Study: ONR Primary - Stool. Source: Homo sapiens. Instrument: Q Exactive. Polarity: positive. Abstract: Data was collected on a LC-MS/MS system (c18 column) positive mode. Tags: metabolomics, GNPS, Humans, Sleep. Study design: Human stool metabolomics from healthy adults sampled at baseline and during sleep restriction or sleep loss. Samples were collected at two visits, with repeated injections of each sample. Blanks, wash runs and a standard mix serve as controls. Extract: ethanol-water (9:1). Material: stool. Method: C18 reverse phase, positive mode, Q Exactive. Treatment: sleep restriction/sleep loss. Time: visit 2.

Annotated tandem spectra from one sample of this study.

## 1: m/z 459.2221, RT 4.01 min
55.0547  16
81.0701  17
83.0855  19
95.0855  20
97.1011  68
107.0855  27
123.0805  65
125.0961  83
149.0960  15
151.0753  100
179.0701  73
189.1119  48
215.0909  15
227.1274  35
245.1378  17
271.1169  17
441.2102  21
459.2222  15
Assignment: C22H35O10+; most likely C22H34O10 as [M+H]+. No structure assigned.
Assigned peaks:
55.0547 C4H7+
81.0701 C6H9+
83.0855 C6H11+
95.0855 C7H11+
97.1011 C7H13+
107.0855 C8H11+
149.0960 C10H13O+
151.0753 C9H11O2+
179.0701 C10H11O3+
189.1119 C9H17O4+
215.0909 C10H15O5+
227.1274 C12H19O4+
245.1378 C12H21O5+
271.1169 C13H19O6+
459.2222 precursor

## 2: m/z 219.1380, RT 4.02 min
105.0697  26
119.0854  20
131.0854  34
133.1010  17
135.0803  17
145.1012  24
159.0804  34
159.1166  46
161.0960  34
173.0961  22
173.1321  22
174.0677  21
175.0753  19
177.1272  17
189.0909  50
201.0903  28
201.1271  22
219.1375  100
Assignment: Ion formula C14H19O2+; adduct and structure open.
Assigned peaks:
105.0697 C8H9+
119.0854 C9H11+
131.0854 C10H11+
133.1010 C10H13+
145.1012 C11H13+
159.0804 C11H11O+
159.1166 C12H15+
161.0960 C11H13O+
173.0961 C12H13O+
173.1321 C13H17+
175.0753 C11H11O2+
177.1272 C12H17O+
189.0909 C12H13O2+
201.1271 C14H17O+
219.1375 precursor

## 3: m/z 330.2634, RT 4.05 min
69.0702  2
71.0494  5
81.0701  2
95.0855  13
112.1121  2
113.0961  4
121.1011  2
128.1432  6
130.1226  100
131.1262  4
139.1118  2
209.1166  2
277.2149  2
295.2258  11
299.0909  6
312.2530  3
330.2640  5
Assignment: Ion formula C18H36NO4+; adduct and structure open.
Assigned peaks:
71.0494 C4H7O+
95.0855 C7H11+
113.0961 C7H13O+
128.1432 C8H18N+
130.1226 C7H16NO+
295.2258 C18H31O3+
330.2640 precursor

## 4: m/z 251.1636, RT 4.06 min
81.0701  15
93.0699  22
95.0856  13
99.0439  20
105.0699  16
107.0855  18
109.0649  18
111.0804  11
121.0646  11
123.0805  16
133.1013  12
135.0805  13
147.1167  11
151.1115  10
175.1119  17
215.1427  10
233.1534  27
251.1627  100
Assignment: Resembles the [M+H-2H2O]+ spectrum of Dihydroartemisinin (CC1CCC2C(C)C(O)OC3OC4(C)CCC1C32OO4, m/z 249.1485); the precursor differs by +H2. Ion formula C15H23O3+. The link is tentative.
Assigned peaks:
81.0701 C6H9+
93.0699 C7H9+
95.0856 C7H11+
105.0699 C8H9+
107.0855 C8H11+
109.0649 C7H9O+
111.0804 C7H11O+
121.0646 C8H9O+
133.1013 C10H13+
147.1167 C11H15+
151.1115 C10H15O+
175.1119 C12H15O+
215.1427 C15H19O+
233.1534 C15H21O2+
251.1627 precursor

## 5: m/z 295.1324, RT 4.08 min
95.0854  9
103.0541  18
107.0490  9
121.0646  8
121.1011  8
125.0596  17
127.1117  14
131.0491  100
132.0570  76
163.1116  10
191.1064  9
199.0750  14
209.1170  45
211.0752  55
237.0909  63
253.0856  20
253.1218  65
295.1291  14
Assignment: Ion formula C19H19O3+; adduct and structure open.
Assigned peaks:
95.0854 C7H11+
103.0541 C8H7+
107.0490 C7H7O+
121.0646 C8H9O+
125.0596 C7H9O2+
131.0491 C9H7O+
132.0570 C9H8O+•
163.1116 C11H15O+
191.1064 C12H15O2+
199.0750 C13H11O2+
211.0752 C14H11O2+
237.0909 C16H13O2+
253.0856 C16H13O3+
253.1218 C17H17O2+

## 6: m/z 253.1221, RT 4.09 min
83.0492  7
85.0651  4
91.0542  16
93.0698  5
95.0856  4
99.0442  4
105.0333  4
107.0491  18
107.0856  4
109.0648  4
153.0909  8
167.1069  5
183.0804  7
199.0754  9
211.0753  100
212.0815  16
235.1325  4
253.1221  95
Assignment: Ion formula C17H17O2+; adduct and structure open.
Assigned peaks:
83.0492 C5H7O+
85.0651 C5H9O+
91.0542 C7H7+
93.0698 C7H9+
95.0856 C7H11+
99.0442 C5H7O2+
107.0491 C7H7O+
107.0856 C8H11+
153.0909 C9H13O2+
183.0804 C13H11O+
199.0754 C13H11O2+
211.0753 C14H11O2+
253.1221 precursor

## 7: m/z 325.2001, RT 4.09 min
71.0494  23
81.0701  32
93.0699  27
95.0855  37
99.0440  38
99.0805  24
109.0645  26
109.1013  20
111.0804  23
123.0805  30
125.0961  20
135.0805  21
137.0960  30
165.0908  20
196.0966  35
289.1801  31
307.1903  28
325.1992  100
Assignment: Ion formula C18H29O5+; adduct and structure open.
Assigned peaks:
71.0494 C4H7O+
81.0701 C6H9+
93.0699 C7H9+
95.0855 C7H11+
99.0440 C5H7O2+
99.0805 C6H11O+
109.0645 C7H9O+
109.1013 C8H13+
111.0804 C7H11O+
137.0960 C9H13O+
165.0908 C10H13O2+
289.1801 C18H25O3+
307.1903 C18H27O4+
325.1992 precursor

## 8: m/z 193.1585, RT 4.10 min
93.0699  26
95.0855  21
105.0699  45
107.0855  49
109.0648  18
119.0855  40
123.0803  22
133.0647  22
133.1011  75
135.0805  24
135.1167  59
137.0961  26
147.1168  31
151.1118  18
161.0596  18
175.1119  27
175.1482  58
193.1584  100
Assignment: C13H21O+; most likely C13H20O as [M+H]+. No structure assigned.
Assigned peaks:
93.0699 C7H9+
95.0855 C7H11+
105.0699 C8H9+
107.0855 C8H11+
109.0648 C7H9O+
119.0855 C9H11+
133.1011 C10H13+
135.1167 C10H15+
137.0961 C9H13O+
147.1168 C11H15+
151.1118 C10H15O+
175.1482 C13H19+
193.1584 precursor
Possible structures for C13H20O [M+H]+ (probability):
Ionone, CC(=O)C=CC1C(C)=CCCC1(C)C 9%
1-(3-methyl-6-prop-1-en-2-ylcyclohex-2-en-1-yl)propan-2-one, C=C(C)C1CCC(C)=CC1CC(C)=O 5%
pseudoionone, CC(=O)C=CC=C(C)CCC=C(C)C 4%
not listed 82%
